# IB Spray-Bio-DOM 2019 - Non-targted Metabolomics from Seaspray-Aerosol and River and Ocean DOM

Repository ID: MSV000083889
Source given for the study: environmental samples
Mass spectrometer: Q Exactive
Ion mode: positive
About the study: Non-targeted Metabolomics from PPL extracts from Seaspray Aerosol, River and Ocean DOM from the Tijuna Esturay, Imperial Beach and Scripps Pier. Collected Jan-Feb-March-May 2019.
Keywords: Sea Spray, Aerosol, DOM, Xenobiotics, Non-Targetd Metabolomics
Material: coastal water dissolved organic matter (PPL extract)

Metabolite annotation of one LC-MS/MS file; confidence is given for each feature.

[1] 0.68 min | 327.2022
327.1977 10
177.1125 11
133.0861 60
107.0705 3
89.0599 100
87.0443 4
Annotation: Ion formula C14H31O8+; adduct and structure open.
Peak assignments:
m/z 89.0599 C4H9O2+
m/z 133.0861 C6H13O3+
m/z 177.1125 C8H17O4+

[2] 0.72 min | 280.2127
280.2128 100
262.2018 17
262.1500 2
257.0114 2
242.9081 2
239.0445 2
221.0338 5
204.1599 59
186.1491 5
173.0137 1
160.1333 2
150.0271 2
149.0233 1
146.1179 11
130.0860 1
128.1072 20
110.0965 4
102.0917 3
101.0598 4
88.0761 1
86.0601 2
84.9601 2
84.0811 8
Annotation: Ion C13H30NO5+, likely [M+H]+ of C13H29NO5; structure open.
Peak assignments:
m/z 84.0811 C5H10N+
m/z 101.0598 C5H9O2+
m/z 102.0917 C5H12NO+
m/z 110.0965 C7H12N+
m/z 128.1072 C7H14NO+
m/z 146.1179 C7H16NO2+
m/z 186.1491 C10H20NO2+ (loss of C3H10O3)
m/z 204.1599 C10H22NO3+ (loss of C3H8O2)
m/z 262.2018 C13H28NO4+ (loss of H2O)
m/z 280.2128 C13H30NO5+ precursor

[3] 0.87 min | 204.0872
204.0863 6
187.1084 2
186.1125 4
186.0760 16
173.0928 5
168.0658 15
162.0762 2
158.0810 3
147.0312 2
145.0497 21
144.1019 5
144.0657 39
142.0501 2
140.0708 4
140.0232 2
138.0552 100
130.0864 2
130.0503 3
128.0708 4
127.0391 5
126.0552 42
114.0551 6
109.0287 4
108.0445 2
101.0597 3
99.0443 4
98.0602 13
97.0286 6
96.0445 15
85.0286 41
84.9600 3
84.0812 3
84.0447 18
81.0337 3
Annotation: Ion formula C8H14NO5+; adduct and structure open. Class: Organooxygen compounds. May be an in-source fragment.
Peak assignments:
m/z 84.0447 C4H6NO+
m/z 85.0286 C4H5O2+
m/z 96.0445 C5H6NO+
m/z 97.0286 C5H5O2+
m/z 98.0602 C5H8NO+
m/z 99.0443 C5H7O2+
m/z 109.0287 C6H5O2+ (loss of C2H9NO3)
m/z 114.0551 C5H8NO2+ (loss of C3H6O3)
m/z 126.0552 C6H8NO2+ (loss of C2H6O3)
m/z 127.0391 C6H7O3+ (loss of C2H7NO2)
m/z 138.0552 C7H8NO2+ (loss of CH6O3)
m/z 140.0708 C7H10NO2+ (loss of CH2O2 + H2O)
m/z 144.0657 C6H10NO3+ (loss of C2H4O2)
m/z 145.0497 C6H9O4+ (loss of C2H5NO)
m/z 168.0658 C8H10NO3+ (loss of 2 H2O)
m/z 186.0760 C8H12NO4+ (loss of H2O)
m/z 204.0863 C8H14NO5+ precursor

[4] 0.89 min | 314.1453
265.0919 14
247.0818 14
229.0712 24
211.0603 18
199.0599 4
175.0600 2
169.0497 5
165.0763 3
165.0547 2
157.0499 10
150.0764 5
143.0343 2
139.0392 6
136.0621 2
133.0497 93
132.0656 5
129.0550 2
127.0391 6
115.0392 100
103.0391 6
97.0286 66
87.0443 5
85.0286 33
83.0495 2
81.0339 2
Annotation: Ion C11H24NO9+, likely [M+NH4]+ of C11H20O9; structure open.
Peak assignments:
m/z 85.0286 C4H5O2+
m/z 87.0443 C4H7O2+
m/z 97.0286 C5H5O2+
m/z 103.0391 C4H7O3+
m/z 115.0392 C5H7O3+
m/z 127.0391 C6H7O3+
m/z 133.0497 C5H9O4+
m/z 139.0392 C7H7O3+
m/z 150.0764 C5H12NO4+
m/z 157.0499 C7H9O4+
m/z 169.0497 C8H9O4+
m/z 199.0599 C9H11O5+
m/z 211.0603 C10H11O5+
m/z 229.0712 C10H13O6+ (loss of CH11NO3)
m/z 247.0818 C10H15O7+ (loss of CH9NO2)
m/z 265.0919 C10H17O8+ (loss of CH7NO)

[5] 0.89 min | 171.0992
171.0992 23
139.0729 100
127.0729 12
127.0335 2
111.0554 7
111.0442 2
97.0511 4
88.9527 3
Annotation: Ion C5H11N6O+, likely [M+H]+ of C5H10N6O; structure open. Class: Triazines.
Possible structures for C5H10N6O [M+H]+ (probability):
2-N-(methoxymethyl)-1,3,5-triazine-2,4,6-triamine, COCNc1nc(N)nc(N)n1: 0.46
other: 0.54

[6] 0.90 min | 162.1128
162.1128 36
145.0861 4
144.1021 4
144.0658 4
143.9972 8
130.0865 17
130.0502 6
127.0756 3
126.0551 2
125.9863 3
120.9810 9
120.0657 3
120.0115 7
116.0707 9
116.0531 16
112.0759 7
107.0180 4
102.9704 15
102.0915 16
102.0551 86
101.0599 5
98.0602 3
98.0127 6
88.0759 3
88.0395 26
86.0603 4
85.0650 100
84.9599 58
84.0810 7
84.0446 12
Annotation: Ion formula C7H16NO3+; adduct and structure open.
Peak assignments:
m/z 84.0446 C4H6NO+ (loss of C3H10O2)
m/z 84.0810 C5H10N+ (loss of C2H6O3)
m/z 85.0650 C5H9O+ (loss of C2H7NO2)
m/z 88.0395 C3H6NO2+ (loss of C4H10O)
m/z 101.0599 C5H9O2+ (loss of C2H7NO)
m/z 102.0551 C4H8NO2+ (loss of C3H8O)
m/z 102.0915 C5H12NO+ (loss of C2H4O2)
m/z 112.0759 C6H10NO+ (loss of CH6O2)
m/z 116.0707 C5H10NO2+ (loss of C2H6O)
m/z 130.0865 C6H12NO2+ (loss of CH4O)
m/z 144.1021 C7H14NO2+ (loss of H2O)
m/z 145.0861 C7H13O3+ (loss of NH3)
m/z 162.1128 C7H16NO3+ precursor

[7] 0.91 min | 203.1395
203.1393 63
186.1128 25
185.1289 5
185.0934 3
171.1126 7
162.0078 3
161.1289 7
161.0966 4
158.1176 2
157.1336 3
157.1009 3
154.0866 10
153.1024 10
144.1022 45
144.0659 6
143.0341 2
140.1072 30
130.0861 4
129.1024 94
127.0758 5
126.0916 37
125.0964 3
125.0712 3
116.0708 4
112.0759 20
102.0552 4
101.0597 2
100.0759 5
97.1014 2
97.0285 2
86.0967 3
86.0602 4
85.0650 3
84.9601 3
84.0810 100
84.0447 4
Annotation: Ion C9H19N2O3+, likely [M+H]+ of C9H18N2O3; structure open.
Peak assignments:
m/z 84.0810 C5H10N+
m/z 86.0602 C4H8NO+
m/z 100.0759 C5H10NO+
m/z 102.0552 C4H8NO2+
m/z 112.0759 C6H10NO+ (loss of C3H9NO2)
m/z 116.0708 C5H10NO2+ (loss of C4H9NO)
m/z 126.0916 C7H12NO+ (loss of C2H7NO2)
m/z 127.0758 C7H11O2+ (loss of C2H8N2O)
m/z 129.1024 C6H13N2O+ (loss of C3H6O2)
m/z 130.0861 C6H12NO2+ (loss of C3H7NO)
m/z 140.1072 C8H14NO+ (loss of CH5NO2)
m/z 144.0659 C6H10NO3+ (loss of C3H9N)
m/z 144.1022 C7H14NO2+ (loss of C2H5NO)
m/z 153.1024 C8H13N2O+ (loss of CH6O2)
m/z 154.0866 C8H12NO2+ (loss of CH7NO)
m/z 161.1289 C7H17N2O2+ (loss of C2H2O)
m/z 171.1126 C8H15N2O2+ (loss of CH4O)
m/z 185.1289 C9H17N2O2+ (loss of H2O)
m/z 186.1128 C9H16NO3+ (loss of NH3)
m/z 203.1393 C9H19N2O3+ precursor
Possible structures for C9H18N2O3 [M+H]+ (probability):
N(alpha)-acetyl-lysine methyl ester, COC(=O)C(CCCCN)NC(C)=O: 0.47
other: 0.53

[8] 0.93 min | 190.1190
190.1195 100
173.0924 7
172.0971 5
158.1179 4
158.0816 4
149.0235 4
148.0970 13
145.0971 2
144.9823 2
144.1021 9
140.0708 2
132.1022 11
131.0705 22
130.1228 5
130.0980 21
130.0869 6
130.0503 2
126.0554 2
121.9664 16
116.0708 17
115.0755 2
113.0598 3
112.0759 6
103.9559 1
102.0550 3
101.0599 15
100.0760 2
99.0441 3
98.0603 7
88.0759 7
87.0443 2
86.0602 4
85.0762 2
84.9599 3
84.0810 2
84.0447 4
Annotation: Ion C7H16N3O3+, likely [M+H]+ of C7H15N3O3; structure open.
Peak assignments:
m/z 84.0447 C4H6NO+
m/z 84.0810 C5H10N+
m/z 85.0762 C4H9N2+
m/z 86.0602 C4H8NO+
m/z 87.0443 C4H7O2+
m/z 88.0759 C4H10NO+
m/z 98.0603 C5H8NO+ (loss of C2H8N2O2)
m/z 99.0441 C5H7O2+ (loss of C2H9N3O)
m/z 100.0760 C5H10NO+ (loss of C2H6N2O2)
m/z 101.0599 C5H9O2+ (loss of C2H7N3O)
m/z 102.0550 C4H8NO2+ (loss of C3H8N2O)
m/z 112.0759 C6H10NO+ (loss of CH6N2O2)
m/z 113.0598 C6H9O2+ (loss of CH7N3O)
m/z 115.0755 C6H11O2+ (loss of CH5N3O)
m/z 116.0708 C5H10NO2+ (loss of C2H6N2O)
m/z 126.0554 C6H8NO2+ (loss of CH8N2O)
m/z 130.0503 C5H8NO3+ (loss of C2H8N2)
m/z 130.0869 C6H12NO2+ (loss of CH4N2O)
m/z 130.0980 C5H12N3O+ (loss of C2H4O2)
m/z 131.0705 C6H11O3+ (loss of CH5N3)
m/z 132.1022 C6H14NO2+ (loss of CH2N2O)
m/z 145.0971 C6H13N2O2+ (loss of CH3NO)
m/z 148.0970 C6H14NO3+ (loss of CH2N2)
m/z 173.0924 C7H13N2O3+ (loss of NH3)
m/z 190.1195 C7H16N3O3+ precursor

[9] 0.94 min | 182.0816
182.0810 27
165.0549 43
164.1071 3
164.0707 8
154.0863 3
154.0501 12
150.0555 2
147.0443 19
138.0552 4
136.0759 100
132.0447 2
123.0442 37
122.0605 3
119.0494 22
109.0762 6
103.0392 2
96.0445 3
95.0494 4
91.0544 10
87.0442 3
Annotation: Ion formula C9H12NO3+; adduct and structure open. Class: Carboxylic acids and derivatives.
Peak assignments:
m/z 91.0544 C7H7+ (loss of C2H5NO3)
m/z 119.0494 C8H7O+ (loss of CH5NO2)
m/z 123.0442 C7H7O2+ (loss of C2H5NO)
m/z 136.0759 C8H10NO+ (loss of CH2O2)
m/z 147.0443 C9H7O2+ (loss of H2O + NH3)
m/z 154.0501 C7H8NO3+ (loss of C2H4)
m/z 164.0707 C9H10NO2+ (loss of H2O)
m/z 165.0549 C9H9O3+ (loss of NH3)
m/z 182.0810 C9H12NO3+ precursor

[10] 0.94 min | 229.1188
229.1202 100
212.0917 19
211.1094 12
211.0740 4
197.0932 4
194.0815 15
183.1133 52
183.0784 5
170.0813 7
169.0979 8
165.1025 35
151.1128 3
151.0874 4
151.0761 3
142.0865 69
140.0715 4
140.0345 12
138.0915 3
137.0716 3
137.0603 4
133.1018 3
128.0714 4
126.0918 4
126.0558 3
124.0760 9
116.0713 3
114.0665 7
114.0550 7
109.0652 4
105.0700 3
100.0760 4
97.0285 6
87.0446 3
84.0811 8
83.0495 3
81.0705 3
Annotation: Ion C10H17N2O4+, likely [M+H]+ of C10H16N2O4; structure open.
Peak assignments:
m/z 81.0705 C6H9+
m/z 83.0495 C5H7O+
m/z 84.0811 C5H10N+
m/z 87.0446 C4H7O2+
m/z 97.0285 C5H5O2+
m/z 100.0760 C5H10NO+
m/z 105.0700 C8H9+
m/z 109.0652 C7H9O+
m/z 114.0550 C5H8NO2+
m/z 116.0713 C5H10NO2+
m/z 124.0760 C7H10NO+
m/z 126.0558 C6H8NO2+
m/z 126.0918 C7H12NO+
m/z 128.0714 C6H10NO2+
m/z 137.0603 C8H9O2+ (loss of C2H8N2O2)
m/z 137.0716 C7H9N2O+ (loss of C3H8O3)
m/z 138.0915 C8H12NO+ (loss of C2H5NO3)
m/z 140.0345 C6H6NO3+ (loss of C4H11NO)
m/z 140.0715 C7H10NO2+ (loss of C3H7NO2)
m/z 142.0865 C7H12NO2+ (loss of C3H5NO2)
m/z 151.0761 C9H11O2+ (loss of CH6N2O2)
m/z 151.0874 C8H11N2O+ (loss of C2H6O3)
m/z 165.1025 C9H13N2O+ (loss of CH2O2 + H2O)
m/z 169.0979 C8H13N2O2+ (loss of C2H4O2)
m/z 170.0813 C8H12NO3+ (loss of C2H5NO)
m/z 183.1133 C9H15N2O2+ (loss of CH2O2)
m/z 194.0815 C10H12NO3+ (loss of H2O + NH3)
m/z 197.0932 C9H13N2O3+ (loss of CH4O)
m/z 212.0917 C10H14NO4+ (loss of NH3)
m/z 229.1202 C10H17N2O4+ precursor

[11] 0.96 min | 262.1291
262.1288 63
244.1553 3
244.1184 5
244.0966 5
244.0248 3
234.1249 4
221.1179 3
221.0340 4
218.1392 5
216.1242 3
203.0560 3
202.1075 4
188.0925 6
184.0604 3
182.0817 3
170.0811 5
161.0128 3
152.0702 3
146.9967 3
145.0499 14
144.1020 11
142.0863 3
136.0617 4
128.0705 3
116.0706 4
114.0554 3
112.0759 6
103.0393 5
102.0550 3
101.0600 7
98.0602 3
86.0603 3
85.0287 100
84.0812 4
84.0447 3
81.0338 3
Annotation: Level 3: CAR 4:1;O2 | C11H19NO6 | [M+H]+.
Peak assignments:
m/z 85.0287 C4H5O2+
m/z 101.0600 C5H9O2+
m/z 103.0393 C4H7O3+
m/z 112.0759 C6H10NO+
m/z 144.1020 C7H14NO2+
m/z 145.0499 C6H9O4+
m/z 170.0811 C8H12NO3+ (loss of C3H8O3)
m/z 188.0925 C8H14NO4+ (loss of C3H6O2)
m/z 202.1075 C9H16NO4+ (loss of C2H4O2)
m/z 218.1392 C10H20NO4+ (loss of CO2)
m/z 244.1184 C11H18NO5+ (loss of H2O)
m/z 262.1288 C11H20NO6+ precursor

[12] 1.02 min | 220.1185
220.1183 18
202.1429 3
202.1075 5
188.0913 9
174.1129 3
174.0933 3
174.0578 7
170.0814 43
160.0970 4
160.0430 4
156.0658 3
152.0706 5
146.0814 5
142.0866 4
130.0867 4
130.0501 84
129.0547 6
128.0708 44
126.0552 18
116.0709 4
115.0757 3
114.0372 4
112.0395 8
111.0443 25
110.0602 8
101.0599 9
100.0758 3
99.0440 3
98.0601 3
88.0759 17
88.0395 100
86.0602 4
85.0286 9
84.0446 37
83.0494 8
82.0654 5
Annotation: Ion C9H18NO5+, likely [M+H]+ of C9H17NO5; structure open. Class: Carboxylic acids and derivatives.
Peak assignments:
m/z 82.0654 C5H8N+
m/z 83.0494 C5H7O+
m/z 84.0446 C4H6NO+
m/z 85.0286 C4H5O2+
m/z 86.0602 C4H8NO+
m/z 88.0395 C3H6NO2+
m/z 88.0759 C4H10NO+
m/z 101.0599 C5H9O2+
m/z 110.0602 C6H8NO+
m/z 111.0443 C6H7O2+
m/z 112.0395 C5H6NO2+
m/z 126.0552 C6H8NO2+ (loss of C3H10O3)
m/z 128.0708 C6H10NO2+ (loss of C3H8O3)
m/z 129.0547 C6H9O3+ (loss of C3H9NO2)
m/z 130.0501 C5H8NO3+ (loss of C4H10O2)
m/z 146.0814 C6H12NO3+ (loss of C3H6O2)
m/z 152.0706 C8H10NO2+ (loss of CH8O3)
m/z 160.0970 C7H14NO3+ (loss of C2H4O2)
m/z 170.0814 C8H12NO3+ (loss of CH6O2)
m/z 188.0913 C8H14NO4+ (loss of CH4O)
m/z 202.1075 C9H16NO4+ (loss of H2O)
m/z 220.1183 C9H18NO5+ precursor

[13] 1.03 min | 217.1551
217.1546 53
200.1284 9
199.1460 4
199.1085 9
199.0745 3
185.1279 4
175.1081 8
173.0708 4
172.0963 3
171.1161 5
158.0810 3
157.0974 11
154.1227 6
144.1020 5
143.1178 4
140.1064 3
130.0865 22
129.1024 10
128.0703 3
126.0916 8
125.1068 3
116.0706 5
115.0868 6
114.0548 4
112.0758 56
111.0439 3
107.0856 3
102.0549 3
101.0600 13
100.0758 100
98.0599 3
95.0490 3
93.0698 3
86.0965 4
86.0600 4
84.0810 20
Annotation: Ion formula C10H21N2O3+; adduct and structure open.
Peak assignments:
m/z 84.0810 C5H10N+
m/z 86.0600 C4H8NO+
m/z 100.0758 C5H10NO+
m/z 101.0600 C5H9O2+
m/z 112.0758 C6H10NO+
m/z 114.0548 C5H8NO2+
m/z 115.0868 C5H11N2O+
m/z 116.0706 C5H10NO2+
m/z 126.0916 C7H12NO+ (loss of C3H9NO2)
m/z 129.1024 C6H13N2O+ (loss of C4H8O2)
m/z 130.0865 C6H12NO2+ (loss of C4H9NO)
m/z 143.1178 C7H15N2O+ (loss of C3H6O2)
m/z 144.1020 C7H14NO2+ (loss of C3H7NO)
m/z 154.1227 C9H16NO+ (loss of CH5NO2)
m/z 157.0974 C7H13N2O2+ (loss of C3H8O)
m/z 175.1081 C7H15N2O3+ (loss of C3H6)
m/z 200.1284 C10H18NO3+ (loss of NH3)
m/z 217.1546 C10H21N2O3+ precursor

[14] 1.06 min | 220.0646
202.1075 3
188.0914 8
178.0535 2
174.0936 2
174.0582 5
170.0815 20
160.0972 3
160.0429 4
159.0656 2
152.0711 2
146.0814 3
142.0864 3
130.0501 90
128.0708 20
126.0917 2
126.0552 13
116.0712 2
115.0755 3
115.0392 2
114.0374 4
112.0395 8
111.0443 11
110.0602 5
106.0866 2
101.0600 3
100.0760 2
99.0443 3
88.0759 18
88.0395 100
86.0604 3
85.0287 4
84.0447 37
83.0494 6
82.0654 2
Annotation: Ion C8H14NO4S+, likely [M+H]+ of C8H13NO4S; structure open.
Peak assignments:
m/z 83.0494 C5H7O+
m/z 84.0447 C4H6NO+
m/z 88.0395 C3H6NO2+
m/z 88.0759 C4H10NO+
m/z 110.0602 C6H8NO+
m/z 111.0443 C6H7O2+
m/z 112.0395 C5H6NO2+
m/z 126.0552 C6H8NO2+ (loss of C2H6O2S)
m/z 128.0708 C6H10NO2+ (loss of C2H4O2S)
m/z 130.0501 C5H8NO3+ (loss of C3H6OS)
m/z 170.0815 C8H12NO3+ (loss of H2OS)
m/z 174.0582 C7H12NO2S+ (loss of CH2O2)
m/z 188.0914 C8H14NO4+ (loss of S)

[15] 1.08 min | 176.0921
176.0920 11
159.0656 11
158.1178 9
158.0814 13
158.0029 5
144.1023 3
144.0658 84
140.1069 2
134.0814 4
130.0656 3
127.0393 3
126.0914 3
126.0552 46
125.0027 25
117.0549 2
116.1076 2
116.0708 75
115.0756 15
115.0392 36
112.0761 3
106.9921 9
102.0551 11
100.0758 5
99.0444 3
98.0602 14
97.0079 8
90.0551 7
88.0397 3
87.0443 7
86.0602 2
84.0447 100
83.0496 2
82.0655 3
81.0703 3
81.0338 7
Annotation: Ion C7H14NO4+, likely [M+H]+ of C7H13NO4; structure open.
Peak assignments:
m/z 81.0338 C5H5O+ (loss of C2H9NO3)
m/z 84.0447 C4H6NO+ (loss of C3H8O3)
m/z 87.0443 C4H7O2+ (loss of C3H7NO2)
m/z 90.0551 C3H8NO2+ (loss of C4H6O2)
m/z 98.0602 C5H8NO+ (loss of C2H6O3)
m/z 100.0758 C5H10NO+ (loss of C2H4O3)
m/z 102.0551 C4H8NO2+ (loss of C3H6O2)
m/z 115.0392 C5H7O3+ (loss of C2H7NO)
m/z 115.0756 C6H11O2+ (loss of CH3NO2)
m/z 116.0708 C5H10NO2+ (loss of C2H4O2)
m/z 126.0552 C6H8NO2+ (loss of CH6O2)
m/z 144.0658 C6H10NO3+ (loss of CH4O)
m/z 158.0814 C7H12NO3+ (loss of H2O)
m/z 159.0656 C7H11O4+ (loss of NH3)
m/z 176.0920 C7H14NO4+ precursor

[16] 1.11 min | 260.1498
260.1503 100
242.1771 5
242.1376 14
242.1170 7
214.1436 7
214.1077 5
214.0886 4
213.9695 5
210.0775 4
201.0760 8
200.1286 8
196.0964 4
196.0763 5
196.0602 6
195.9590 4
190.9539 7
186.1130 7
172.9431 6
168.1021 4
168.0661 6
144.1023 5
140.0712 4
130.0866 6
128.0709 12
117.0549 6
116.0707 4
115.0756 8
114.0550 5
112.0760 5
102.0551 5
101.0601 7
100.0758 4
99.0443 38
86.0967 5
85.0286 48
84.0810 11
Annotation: [M+H]+ of CAR 5:1;O, C12H21NO5 (rule-based lipid annotation).
Peak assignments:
m/z 84.0810 C5H10N+
m/z 85.0286 C4H5O2+
m/z 86.0967 C5H12N+
m/z 99.0443 C5H7O2+
m/z 100.0758 C5H10NO+
m/z 101.0601 C5H9O2+
m/z 102.0551 C4H8NO2+
m/z 112.0760 C6H10NO+
m/z 114.0550 C5H8NO2+
m/z 115.0756 C6H11O2+
m/z 116.0707 C5H10NO2+
m/z 117.0549 C5H9O3+
m/z 128.0709 C6H10NO2+
m/z 130.0866 C6H12NO2+
m/z 140.0712 C7H10NO2+
m/z 144.1023 C7H14NO2+
m/z 168.1021 C9H14NO2+ (loss of C3H8O3)
m/z 186.1130 C9H16NO3+ (loss of C3H6O2)
m/z 196.0964 C10H14NO3+ (loss of C2H8O2)
m/z 200.1286 C10H18NO3+ (loss of C2H4O2)
m/z 201.0760 C9H13O5+ (loss of C3H9N)
m/z 214.1077 C10H16NO4+ (loss of C2H6O)
m/z 214.1436 C11H20NO3+ (loss of CH2O2)
m/z 260.1503 C12H22NO5+ precursor

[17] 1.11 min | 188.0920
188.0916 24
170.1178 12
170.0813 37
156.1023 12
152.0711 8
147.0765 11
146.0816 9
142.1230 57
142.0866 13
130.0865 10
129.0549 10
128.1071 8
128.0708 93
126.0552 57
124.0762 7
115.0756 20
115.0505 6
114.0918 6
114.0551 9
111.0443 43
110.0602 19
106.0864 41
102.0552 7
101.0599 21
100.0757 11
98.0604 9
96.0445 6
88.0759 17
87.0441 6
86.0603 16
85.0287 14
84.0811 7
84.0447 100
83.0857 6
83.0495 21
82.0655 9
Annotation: Ion formula C8H14NO4+; adduct and structure open.
Peak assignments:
m/z 82.0655 C5H8N+
m/z 83.0495 C5H7O+
m/z 83.0857 C6H11+
m/z 84.0447 C4H6NO+
m/z 84.0811 C5H10N+
m/z 85.0287 C4H5O2+
m/z 86.0603 C4H8NO+
m/z 87.0441 C4H7O2+
m/z 88.0759 C4H10NO+
m/z 96.0445 C5H6NO+ (loss of C3H8O3)
m/z 98.0604 C5H8NO+ (loss of C3H6O3)
m/z 100.0757 C5H10NO+ (loss of C3H4O3)
m/z 101.0599 C5H9O2+ (loss of C3H5NO2)
m/z 102.0552 C4H8NO2+ (loss of C4H6O2)
m/z 106.0864 C4H12NO2+ (loss of C4H2O2)
m/z 110.0602 C6H8NO+ (loss of C2H6O3)
m/z 111.0443 C6H7O2+ (loss of C2H7NO2)
m/z 114.0551 C5H8NO2+ (loss of C3H6O2)
m/z 114.0918 C6H12NO+ (loss of C2H2O3)
m/z 115.0756 C6H11O2+ (loss of C2H3NO2)
m/z 124.0762 C7H10NO+ (loss of CH2O2 + H2O)
m/z 126.0552 C6H8NO2+ (loss of C2H6O2)
m/z 128.0708 C6H10NO2+ (loss of C2H4O2)
m/z 129.0549 C6H9O3+ (loss of C2H5NO)
m/z 130.0865 C6H12NO2+ (loss of C2H2O2)
m/z 142.0866 C7H12NO2+ (loss of CH2O2)
m/z 146.0816 C6H12NO3+ (loss of C2H2O)
m/z 152.0711 C8H10NO2+ (loss of 2 H2O)
m/z 170.0813 C8H12NO3+ (loss of H2O)
m/z 188.0916 C8H14NO4+ precursor
Possible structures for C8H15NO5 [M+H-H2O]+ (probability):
2-(Acetylamino)-2,6-Dideoxy-Alpha-Galactopyranose, CC(=O)NC1C(O)OC(C)C(O)C1O: 0.09
3-acetamido-3,6-dideoxy-glucose, CC(=O)NC1C(O)C(C)OC(O)C1O: 0.05
other: 0.86

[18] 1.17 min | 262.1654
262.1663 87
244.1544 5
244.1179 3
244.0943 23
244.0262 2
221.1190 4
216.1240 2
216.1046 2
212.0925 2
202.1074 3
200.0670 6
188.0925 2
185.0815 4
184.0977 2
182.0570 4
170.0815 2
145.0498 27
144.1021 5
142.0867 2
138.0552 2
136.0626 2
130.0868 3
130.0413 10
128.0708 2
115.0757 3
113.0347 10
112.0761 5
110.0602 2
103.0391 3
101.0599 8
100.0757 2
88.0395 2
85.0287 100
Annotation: acylcarnitine; CAR 5:0;O; C12H23NO5; [M+H]+.
Peak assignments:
m/z 85.0287 C4H5O2+
m/z 101.0599 C5H9O2+
m/z 112.0761 C6H10NO+
m/z 130.0413 C9H6O+•
m/z 144.1021 C7H14NO2+
m/z 145.0498 C6H9O4+
m/z 185.0815 C9H13O4+ (loss of C3H11NO)
m/z 244.1544 C12H22NO4+ (loss of H2O)
m/z 262.1663 C12H24NO5+ precursor
